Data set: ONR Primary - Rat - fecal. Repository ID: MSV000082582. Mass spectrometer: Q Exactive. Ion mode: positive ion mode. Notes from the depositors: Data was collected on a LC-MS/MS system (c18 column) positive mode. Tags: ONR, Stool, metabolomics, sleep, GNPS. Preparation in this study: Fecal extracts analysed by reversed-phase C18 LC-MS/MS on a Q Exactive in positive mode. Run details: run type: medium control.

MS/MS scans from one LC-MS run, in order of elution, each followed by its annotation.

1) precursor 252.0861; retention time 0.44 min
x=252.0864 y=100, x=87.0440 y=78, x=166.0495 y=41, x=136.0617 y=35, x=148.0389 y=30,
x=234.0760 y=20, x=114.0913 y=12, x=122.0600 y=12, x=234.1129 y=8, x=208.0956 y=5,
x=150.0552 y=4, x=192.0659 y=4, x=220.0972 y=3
Ion formula C12H14NO5+; adduct and structure open.
Assigned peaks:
87.0440 C4H7O2+
122.0600 C7H8NO+
148.0389 C8H6NO2+
150.0552 C8H8NO2+
166.0495 C8H8NO3+ loss of C4H6O2
192.0659 C10H10NO3+ loss of C2H4O2
234.0760 C12H12NO4+ loss of H2O
252.0864 C12H14NO5+ (precursor)

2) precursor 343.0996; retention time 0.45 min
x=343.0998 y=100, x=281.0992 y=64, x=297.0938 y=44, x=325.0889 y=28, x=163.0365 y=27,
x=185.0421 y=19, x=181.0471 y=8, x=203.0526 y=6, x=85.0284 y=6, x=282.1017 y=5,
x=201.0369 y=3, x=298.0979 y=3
Likely formula C13H20O9 ([M+Na]+, ion C13H20NaO9+).
Assigned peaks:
85.0284 C4H5O2+
163.0365 C7H8NaO3+
181.0471 C7H10NaO4+
185.0421 C6H10NaO5+
201.0369 C6H10NaO6+
203.0526 C6H12NaO6+
281.0992 C12H18NaO6+ loss of CH2O3
297.0938 C12H18NaO7+ loss of CH2O2
325.0889 C13H18NaO8+ loss of H2O
343.0998 C13H20NaO9+ (precursor)

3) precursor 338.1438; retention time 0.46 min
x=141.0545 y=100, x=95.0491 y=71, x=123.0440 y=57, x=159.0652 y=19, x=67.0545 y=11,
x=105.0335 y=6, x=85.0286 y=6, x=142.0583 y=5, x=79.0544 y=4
Likely formula C13H20O9 ([M+NH4]+, ion C13H24NO9+).
Assigned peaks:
67.0545 C5H7+
79.0544 C6H7+
85.0286 C4H5O2+
95.0491 C6H7O+
105.0335 C7H5O+
123.0440 C7H7O2+
141.0545 C7H9O3+
159.0652 C7H11O4+

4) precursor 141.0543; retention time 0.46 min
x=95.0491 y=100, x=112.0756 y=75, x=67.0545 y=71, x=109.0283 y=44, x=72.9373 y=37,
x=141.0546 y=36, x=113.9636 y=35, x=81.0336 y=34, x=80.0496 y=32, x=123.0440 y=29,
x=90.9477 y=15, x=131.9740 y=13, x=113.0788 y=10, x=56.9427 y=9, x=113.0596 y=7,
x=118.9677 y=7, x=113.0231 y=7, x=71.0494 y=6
Ion formula C7H9O3+; adduct and structure open.
Assigned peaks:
67.0545 C5H7+ loss of C2H2O3
71.0494 C4H7O+ loss of C3H2O2
81.0336 C5H5O+ loss of C2H4O2
95.0491 C6H7O+ loss of CH2O2
109.0283 C6H5O2+ loss of CH4O
113.0231 C5H5O3+ loss of C2H4
113.0596 C6H9O2+ loss of CO
123.0440 C7H7O2+ loss of H2O
141.0546 C7H9O3+ (precursor)

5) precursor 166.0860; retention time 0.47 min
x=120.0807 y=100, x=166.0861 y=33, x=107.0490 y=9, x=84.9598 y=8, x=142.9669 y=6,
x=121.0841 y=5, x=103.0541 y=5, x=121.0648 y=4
Ion formula C9H12NO2+; adduct and structure open.
Assigned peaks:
103.0541 C8H7+ loss of CH5NO2
107.0490 C7H7O+ loss of C2H5NO
120.0807 C8H10N+ loss of CH2O2
121.0648 C8H9O+ loss of CH3NO
166.0861 C9H12NO2+ (precursor)

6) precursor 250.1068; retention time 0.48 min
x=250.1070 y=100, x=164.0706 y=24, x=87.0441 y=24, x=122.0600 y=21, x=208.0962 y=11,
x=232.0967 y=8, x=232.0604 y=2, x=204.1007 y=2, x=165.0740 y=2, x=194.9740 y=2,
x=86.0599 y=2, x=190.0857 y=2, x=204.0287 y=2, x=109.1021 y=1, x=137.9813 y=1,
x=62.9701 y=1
Ion formula C13H16NO4+; adduct and structure open.
Assigned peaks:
86.0599 C4H8NO+
87.0441 C4H7O2+
122.0600 C7H8NO+
164.0706 C9H10NO2+ loss of C4H6O2
190.0857 C11H12NO2+ loss of C2H4O2
208.0962 C11H14NO3+ loss of C2H2O
232.0967 C13H14NO3+ loss of H2O
250.1070 C13H16NO4+ (precursor)

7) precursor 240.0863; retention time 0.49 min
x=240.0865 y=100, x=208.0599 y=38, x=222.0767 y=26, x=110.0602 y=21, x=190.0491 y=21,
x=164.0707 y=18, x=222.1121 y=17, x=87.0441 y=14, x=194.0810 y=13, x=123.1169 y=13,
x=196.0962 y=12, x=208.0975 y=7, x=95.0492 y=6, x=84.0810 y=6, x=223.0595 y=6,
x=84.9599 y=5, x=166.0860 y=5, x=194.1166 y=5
Likely formula C11H13NO5 ([M+H]+, ion C11H14NO5+).
Assigned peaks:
84.0810 C5H10N+
87.0441 C4H7O2+
95.0492 C6H7O+
110.0602 C6H8NO+
164.0707 C9H10NO2+ loss of C2H4O3
166.0860 C9H12NO2+ loss of C2H2O3
190.0491 C10H8NO3+ loss of CH6O2
194.0810 C10H12NO3+ loss of CH2O2
196.0962 C10H14NO3+ loss of CO2
208.0599 C10H10NO4+ loss of CH4O
222.0767 C11H12NO4+ loss of H2O
223.0595 C11H11O5+ loss of NH3
240.0865 C11H14NO5+ (precursor)
Chance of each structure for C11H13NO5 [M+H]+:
monocillinol A, C=C1OC2CC(C(=O)OC)=CC(O)C2NC1=O 0.20
not listed 0.80

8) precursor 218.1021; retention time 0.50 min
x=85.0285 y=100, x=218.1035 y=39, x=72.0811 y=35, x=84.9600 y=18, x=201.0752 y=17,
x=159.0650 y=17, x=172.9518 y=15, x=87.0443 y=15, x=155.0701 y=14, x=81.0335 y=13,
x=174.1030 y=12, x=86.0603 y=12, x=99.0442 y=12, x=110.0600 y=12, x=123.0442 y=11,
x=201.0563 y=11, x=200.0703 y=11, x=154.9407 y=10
Ion formula C9H16NO5+; adduct and structure open.
Assigned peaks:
72.0811 C4H10N+
81.0335 C5H5O+
85.0285 C4H5O2+
86.0603 C4H8NO+
87.0443 C4H7O2+
99.0442 C5H7O2+
110.0600 C6H8NO+
123.0442 C7H7O2+ loss of C2H9NO3
155.0701 C8H11O3+ loss of CH5NO2
159.0650 C7H11O4+ loss of C2H5NO
201.0752 C9H13O5+ loss of NH3
218.1035 C9H16NO5+ (precursor)

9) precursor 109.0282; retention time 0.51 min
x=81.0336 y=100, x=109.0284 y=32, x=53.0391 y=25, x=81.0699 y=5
Ion formula C6H5O2+; adduct and structure open.
Assigned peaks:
53.0391 C4H5+ loss of C2O2
81.0336 C5H5O+ loss of CO
109.0284 C6H5O2+ (precursor)

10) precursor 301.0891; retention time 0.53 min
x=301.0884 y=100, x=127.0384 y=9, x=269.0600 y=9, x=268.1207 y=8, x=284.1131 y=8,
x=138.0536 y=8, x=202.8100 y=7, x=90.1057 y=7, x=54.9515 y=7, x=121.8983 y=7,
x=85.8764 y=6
No confident match or formula.

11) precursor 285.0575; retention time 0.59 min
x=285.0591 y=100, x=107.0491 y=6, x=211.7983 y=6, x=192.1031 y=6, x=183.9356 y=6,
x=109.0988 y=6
Not annotated.

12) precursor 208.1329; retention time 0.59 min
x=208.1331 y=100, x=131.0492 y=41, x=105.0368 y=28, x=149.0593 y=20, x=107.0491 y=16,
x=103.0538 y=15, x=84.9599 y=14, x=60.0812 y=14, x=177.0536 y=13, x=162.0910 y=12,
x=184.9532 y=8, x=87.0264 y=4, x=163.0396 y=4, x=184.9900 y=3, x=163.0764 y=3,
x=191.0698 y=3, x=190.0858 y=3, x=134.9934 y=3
Ion formula C12H18NO2+; adduct and structure open.
Assigned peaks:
60.0812 C3H10N+
103.0538 C8H7+
107.0491 C7H7O+
131.0492 C9H7O+ loss of C3H11NO
149.0593 C9H9O2+ loss of C3H9N
162.0910 C10H12NO+ loss of C2H6O
208.1331 C12H18NO2+ (precursor)

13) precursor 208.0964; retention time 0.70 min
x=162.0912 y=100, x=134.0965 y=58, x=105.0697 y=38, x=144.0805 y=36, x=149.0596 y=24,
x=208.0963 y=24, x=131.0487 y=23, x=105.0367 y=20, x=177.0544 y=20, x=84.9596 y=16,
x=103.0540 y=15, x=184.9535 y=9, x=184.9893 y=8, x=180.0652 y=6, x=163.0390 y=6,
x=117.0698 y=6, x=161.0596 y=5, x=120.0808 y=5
Likely formula C11H13NO3 ([M+H]+, ion C11H14NO3+).
Assigned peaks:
103.0540 C8H7+
105.0697 C8H9+
117.0698 C9H9+ loss of C2H5NO3
120.0808 C8H10N+ loss of C3H4O3
131.0487 C9H7O+ loss of C2H7NO2
134.0965 C9H12N+ loss of C2H2O3
144.0805 C10H10N+ loss of CH2O2 + H2O
149.0596 C9H9O2+ loss of C2H5NO
161.0596 C10H9O2+ loss of CH5NO
162.0912 C10H12NO+ loss of CH2O2
163.0390 C9H7O3+ loss of C2H7N
177.0544 C10H9O3+ loss of CH5N
180.0652 C9H10NO3+ loss of C2H4
208.0963 C11H14NO3+ (precursor)

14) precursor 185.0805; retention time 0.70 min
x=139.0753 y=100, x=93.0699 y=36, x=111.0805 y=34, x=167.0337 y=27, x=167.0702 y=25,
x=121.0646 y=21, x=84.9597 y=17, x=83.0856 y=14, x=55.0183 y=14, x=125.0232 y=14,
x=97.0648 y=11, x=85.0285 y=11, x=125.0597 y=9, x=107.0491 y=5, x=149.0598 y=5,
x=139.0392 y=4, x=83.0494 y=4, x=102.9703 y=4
Likely formula C9H12O4 ([M+H]+, ion C9H13O4+).
Assigned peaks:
55.0183 C3H3O+
83.0494 C5H7O+
83.0856 C6H11+
85.0285 C4H5O2+
93.0699 C7H9+ loss of C2H4O4
97.0648 C6H9O+ loss of C3H4O3
107.0491 C7H7O+ loss of C2H6O3
111.0805 C7H11O+ loss of C2H2O3
121.0646 C8H9O+ loss of CH2O2 + H2O
125.0232 C6H5O3+ loss of C3H8O
125.0597 C7H9O2+ loss of C2H4O2
139.0392 C7H7O3+ loss of C2H6O
139.0753 C8H11O2+ loss of CH2O2
149.0598 C9H9O2+ loss of 2 H2O
167.0702 C9H11O3+ loss of H2O

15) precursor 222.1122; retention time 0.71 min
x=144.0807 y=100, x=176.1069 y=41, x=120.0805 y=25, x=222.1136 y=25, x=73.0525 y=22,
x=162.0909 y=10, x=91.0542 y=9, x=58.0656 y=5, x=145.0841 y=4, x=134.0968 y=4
Ion formula C12H16NO3+; adduct and structure open. Class: Carboxylic acids and derivatives.
Assigned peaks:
58.0656 C3H8N+
91.0542 C7H7+
120.0805 C8H10N+
134.0968 C9H12N+ loss of C3H4O3
144.0807 C10H10N+ loss of C2H6O3
162.0909 C10H12NO+ loss of C2H4O2
176.1069 C11H14NO+ loss of CH2O2
222.1136 C12H16NO3+ (precursor)
Chance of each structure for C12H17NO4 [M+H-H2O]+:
CC(NC(Cc1ccccc1)C(=O)O)C(O)O 0.18
not listed 0.82

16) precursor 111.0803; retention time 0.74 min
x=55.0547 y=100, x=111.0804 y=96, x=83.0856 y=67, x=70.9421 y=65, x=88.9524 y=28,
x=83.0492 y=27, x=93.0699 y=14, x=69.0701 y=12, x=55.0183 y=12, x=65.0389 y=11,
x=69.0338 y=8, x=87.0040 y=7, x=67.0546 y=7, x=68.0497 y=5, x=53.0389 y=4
Ion formula C7H11O+; adduct and structure open. Possibly an in-source product of 14.
Assigned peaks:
53.0389 C4H5+ loss of C3H6O
55.0183 C3H3O+ loss of C4H8
55.0547 C4H7+ loss of C3H4O
65.0389 C5H5+ loss of C2H6O
67.0546 C5H7+ loss of C2H4O
69.0338 C4H5O+ loss of C3H6
69.0701 C5H9+ loss of C2H2O
83.0492 C5H7O+ loss of C2H4
83.0856 C6H11+ loss of CO
93.0699 C7H9+ loss of H2O
111.0804 C7H11O+ (precursor)

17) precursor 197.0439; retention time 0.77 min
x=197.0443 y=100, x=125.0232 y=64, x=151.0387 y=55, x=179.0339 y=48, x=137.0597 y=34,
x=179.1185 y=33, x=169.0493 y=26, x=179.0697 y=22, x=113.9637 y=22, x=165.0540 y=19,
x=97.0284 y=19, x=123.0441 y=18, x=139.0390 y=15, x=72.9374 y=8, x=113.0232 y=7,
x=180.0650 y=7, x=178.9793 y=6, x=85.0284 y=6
Ion formula C9H9O5+; adduct and structure open.
Assigned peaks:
85.0284 C4H5O2+
97.0284 C5H5O2+
113.0232 C5H5O3+ loss of C4H4O2
123.0441 C7H7O2+ loss of C2H2O3
125.0232 C6H5O3+ loss of C3H4O2
139.0390 C7H7O3+ loss of C2H2O2
151.0387 C8H7O3+ loss of CH2O2
169.0493 C8H9O4+ loss of CO
179.0339 C9H7O4+ loss of H2O
197.0443 C9H9O5+ (precursor)

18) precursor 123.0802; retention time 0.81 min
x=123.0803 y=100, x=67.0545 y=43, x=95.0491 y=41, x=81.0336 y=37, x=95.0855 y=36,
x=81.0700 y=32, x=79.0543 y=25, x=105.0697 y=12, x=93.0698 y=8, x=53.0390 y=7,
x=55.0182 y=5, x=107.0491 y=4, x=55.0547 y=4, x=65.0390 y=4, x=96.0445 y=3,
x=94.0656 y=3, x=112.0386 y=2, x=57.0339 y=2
Ion formula C8H11O+; adduct and structure open.
Assigned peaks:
53.0390 C4H5+ loss of C4H6O
55.0182 C3H3O+ loss of C5H8
55.0547 C4H7+ loss of C4H4O
57.0339 C3H5O+ loss of C5H6
65.0390 C5H5+ loss of C3H6O
67.0545 C5H7+ loss of C3H4O
79.0543 C6H7+ loss of C2H4O
81.0336 C5H5O+ loss of C3H6
81.0700 C6H9+ loss of C2H2O
93.0698 C7H9+ loss of CH2O
95.0491 C6H7O+ loss of C2H4
95.0855 C7H11+ loss of CO
105.0697 C8H9+ loss of H2O
107.0491 C7H7O+ loss of CH4
123.0803 C8H11O+ (precursor)

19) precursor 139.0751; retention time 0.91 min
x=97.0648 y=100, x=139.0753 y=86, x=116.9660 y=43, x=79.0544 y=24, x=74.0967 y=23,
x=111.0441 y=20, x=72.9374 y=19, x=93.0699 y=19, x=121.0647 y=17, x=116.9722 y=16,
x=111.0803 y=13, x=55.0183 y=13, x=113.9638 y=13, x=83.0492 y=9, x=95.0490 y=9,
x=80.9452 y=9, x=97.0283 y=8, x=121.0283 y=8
Ion formula C8H11O2+; adduct and structure open.
Assigned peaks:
55.0183 C3H3O+ loss of C5H8O
79.0544 C6H7+ loss of C2H4O2
83.0492 C5H7O+ loss of C3H4O
93.0699 C7H9+ loss of CH2O2
95.0490 C6H7O+ loss of C2H4O
97.0283 C5H5O2+ loss of C3H6
97.0648 C6H9O+ loss of C2H2O
111.0441 C6H7O2+ loss of C2H4
111.0803 C7H11O+ loss of CO
121.0647 C8H9O+ loss of H2O
139.0753 C8H11O2+ (precursor)

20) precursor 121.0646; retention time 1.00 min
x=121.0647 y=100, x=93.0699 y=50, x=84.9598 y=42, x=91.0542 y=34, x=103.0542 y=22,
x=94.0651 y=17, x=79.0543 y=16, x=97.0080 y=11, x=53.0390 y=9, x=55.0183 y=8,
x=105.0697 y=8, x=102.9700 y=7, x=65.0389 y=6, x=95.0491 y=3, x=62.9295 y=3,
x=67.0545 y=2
Ion formula C8H9O+; adduct and structure open.
Assigned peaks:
53.0390 C4H5+ loss of C4H4O
55.0183 C3H3O+ loss of C5H6
65.0389 C5H5+ loss of C3H4O
67.0545 C5H7+ loss of C3H2O
79.0543 C6H7+ loss of C2H2O
91.0542 C7H7+ loss of CH2O
93.0699 C7H9+ loss of CO
95.0491 C6H7O+ loss of C2H2
103.0542 C8H7+ loss of H2O
121.0647 C8H9O+ (precursor)

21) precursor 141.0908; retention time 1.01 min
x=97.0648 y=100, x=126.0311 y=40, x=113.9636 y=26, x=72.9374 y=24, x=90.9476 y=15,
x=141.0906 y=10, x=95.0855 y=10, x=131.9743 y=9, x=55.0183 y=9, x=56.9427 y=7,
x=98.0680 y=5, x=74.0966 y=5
Ion formula C8H13O2+; adduct and structure open.
Assigned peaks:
55.0183 C3H3O+ loss of C5H10O
95.0855 C7H11+ loss of CH2O2
97.0648 C6H9O+ loss of C2H4O
141.0906 C8H13O2+ (precursor)
Chance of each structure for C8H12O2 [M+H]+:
ethenyl hex-2-enoate, C=COC(=O)C=CCCC 0.23
6-ethenoxyhex-1-en-3-one, C=COCCCC(=O)C=C 0.07
CCCC=CC(=O)CC=O (in silico) 0.05
5-oxooct-6-enal, CC=CC(=O)CCCC=O 0.04
ethenyl 4-methylpent-2-enoate, C=COC(=O)C=CC(C)C 0.04
not listed 0.57

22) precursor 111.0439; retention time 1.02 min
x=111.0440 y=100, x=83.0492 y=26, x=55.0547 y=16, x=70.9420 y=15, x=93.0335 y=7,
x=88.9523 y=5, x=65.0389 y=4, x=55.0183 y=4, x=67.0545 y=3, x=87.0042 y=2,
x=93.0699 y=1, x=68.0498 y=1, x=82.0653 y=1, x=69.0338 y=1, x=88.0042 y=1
Ion formula C6H7O2+; adduct and structure open.
Assigned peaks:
55.0183 C3H3O+ loss of C3H4O
55.0547 C4H7+ loss of C2O2
65.0389 C5H5+ loss of CH2O2
67.0545 C5H7+ loss of CO2
69.0338 C4H5O+ loss of C2H2O
83.0492 C5H7O+ loss of CO
93.0335 C6H5O+ loss of H2O
111.0440 C6H7O2+ (precursor)

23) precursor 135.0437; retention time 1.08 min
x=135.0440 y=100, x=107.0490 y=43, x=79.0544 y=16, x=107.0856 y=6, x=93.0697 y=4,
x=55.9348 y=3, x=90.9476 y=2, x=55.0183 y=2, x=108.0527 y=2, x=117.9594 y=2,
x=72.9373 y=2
Ion formula C8H7O2+; adduct and structure open. May be an in-source fragment.
Assigned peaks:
55.0183 C3H3O+ loss of C5H4O
79.0544 C6H7+ loss of C2O2
107.0490 C7H7O+ loss of CO
135.0440 C8H7O2+ (precursor)

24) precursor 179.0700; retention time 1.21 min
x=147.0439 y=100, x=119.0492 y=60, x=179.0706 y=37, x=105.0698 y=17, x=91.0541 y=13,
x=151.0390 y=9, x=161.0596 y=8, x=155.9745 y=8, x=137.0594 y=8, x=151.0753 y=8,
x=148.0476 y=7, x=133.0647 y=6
Ion formula C10H11O3+; adduct and structure open. Class: Cinnamic acids and derivatives.
Assigned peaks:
91.0541 C7H7+ loss of C3H4O3
105.0698 C8H9+ loss of C2H2O3
119.0492 C8H7O+ loss of C2H4O2
133.0647 C9H9O+ loss of CH2O2
137.0594 C8H9O2+ loss of C2H2O
147.0439 C9H7O2+ loss of CH4O
151.0390 C8H7O3+ loss of C2H4
151.0753 C9H11O2+ loss of CO
161.0596 C10H9O2+ loss of H2O
179.0706 C10H11O3+ (precursor)

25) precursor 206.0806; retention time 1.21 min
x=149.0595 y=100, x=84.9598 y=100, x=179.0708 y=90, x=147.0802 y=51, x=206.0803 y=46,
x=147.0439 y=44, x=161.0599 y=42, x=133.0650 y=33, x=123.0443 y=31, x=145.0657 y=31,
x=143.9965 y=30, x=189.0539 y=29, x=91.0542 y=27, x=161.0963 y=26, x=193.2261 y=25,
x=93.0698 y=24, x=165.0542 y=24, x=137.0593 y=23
Ion formula C11H12NO3+; adduct and structure open.
Assigned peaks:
91.0542 C7H7+
93.0698 C7H9+
123.0443 C7H7O2+ loss of C4H5NO
133.0650 C9H9O+ loss of C2H3NO2
137.0593 C8H9O2+ loss of C3H3NO
145.0657 C10H9O+ loss of CH3NO2
147.0439 C9H7O2+ loss of C2H5NO
147.0802 C10H11O+ loss of CHNO2
149.0595 C9H9O2+ loss of C2H3NO
161.0599 C10H9O2+ loss of CH3NO
165.0542 C9H9O3+ loss of C2H3N
179.0708 C10H11O3+ loss of HCN
189.0539 C11H9O3+ loss of NH3
206.0803 C11H12NO3+ (precursor)

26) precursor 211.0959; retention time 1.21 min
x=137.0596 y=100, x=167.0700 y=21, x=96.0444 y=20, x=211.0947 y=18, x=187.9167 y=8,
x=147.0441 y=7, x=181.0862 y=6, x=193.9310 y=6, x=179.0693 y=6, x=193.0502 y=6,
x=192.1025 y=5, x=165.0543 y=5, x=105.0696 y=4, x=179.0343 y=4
Ion formula C11H15O4+; adduct and structure open.
Assigned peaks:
105.0696 C8H9+
137.0596 C8H9O2+ loss of C3H6O2
147.0441 C9H7O2+ loss of C2H8O2
165.0543 C9H9O3+ loss of C2H6O
167.0700 C9H11O3+ loss of C2H4O
179.0693 C10H11O3+ loss of CH4O
181.0862 C10H13O3+ loss of CH2O
211.0947 C11H15O4+ (precursor)

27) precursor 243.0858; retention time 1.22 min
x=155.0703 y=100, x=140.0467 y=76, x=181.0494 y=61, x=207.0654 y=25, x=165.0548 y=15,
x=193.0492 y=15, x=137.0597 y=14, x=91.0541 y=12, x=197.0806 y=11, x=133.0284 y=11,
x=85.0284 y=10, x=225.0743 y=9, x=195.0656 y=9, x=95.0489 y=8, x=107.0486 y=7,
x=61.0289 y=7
Likely formula C11H14O6 ([M+H]+, ion C11H15O6+). Class: Organooxygen compounds.
Assigned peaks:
61.0289 C2H5O2+
85.0284 C4H5O2+
91.0541 C7H7+
95.0489 C6H7O+
107.0486 C7H7O+
133.0284 C8H5O2+
137.0597 C8H9O2+
140.0467 C7H8O3+•
155.0703 C8H11O3+ loss of C3H4O3
165.0548 C9H9O3+ loss of C2H6O3
181.0494 C9H9O4+ loss of C2H6O2
193.0492 C10H9O4+ loss of CH6O2
195.0656 C10H11O4+ loss of CH4O2
197.0806 C10H13O4+ loss of CH2O2
207.0654 C11H11O4+ loss of 2 H2O
Chance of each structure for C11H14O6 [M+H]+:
2,3-dihydroxy-1-(4-hydroxy-3,5-dimethoxyphenyl)propan-1-one, COc1cc(C(=O)C(O)CO)cc(OC)c1O 0.48
methyl 2-hydroxy-2-(4-hydroxy-3,5-dimethoxyphenyl)acetate, COC(=O)C(O)c1cc(OC)c(O)c(OC)c1 0.04
not listed 0.48

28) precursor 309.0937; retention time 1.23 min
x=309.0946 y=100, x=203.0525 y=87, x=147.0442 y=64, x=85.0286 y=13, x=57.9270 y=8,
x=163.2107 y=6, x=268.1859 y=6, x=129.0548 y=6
Likely formula C13H18O7 ([M+Na]+, ion C13H18NaO7+).
Assigned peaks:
85.0286 C4H5O2+
129.0548 C6H9O3+
147.0442 C9H7O2+
203.0525 C6H12NaO6+
309.0946 C13H18NaO7+ (precursor)

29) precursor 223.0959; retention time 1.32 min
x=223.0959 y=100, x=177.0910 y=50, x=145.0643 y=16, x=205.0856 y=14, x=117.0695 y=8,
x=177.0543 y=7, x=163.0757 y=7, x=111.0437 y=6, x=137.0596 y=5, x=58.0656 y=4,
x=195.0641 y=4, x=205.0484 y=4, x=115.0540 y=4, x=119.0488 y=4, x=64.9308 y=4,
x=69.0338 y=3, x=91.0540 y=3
Likely formula C12H14O4 ([M+H]+, ion C12H15O4+).
Assigned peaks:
69.0338 C4H5O+
91.0540 C7H7+
111.0437 C6H7O2+
115.0540 C9H7+
117.0695 C9H9+
119.0488 C8H7O+
137.0596 C8H9O2+ loss of C4H6O2
145.0643 C10H9O+ loss of C2H6O3
163.0757 C10H11O2+ loss of C2H4O2
177.0543 C10H9O3+ loss of C2H6O
177.0910 C11H13O2+ loss of CH2O2
195.0641 C10H11O4+ loss of C2H4
205.0856 C12H13O3+ loss of H2O
223.0959 C12H15O4+ (precursor)
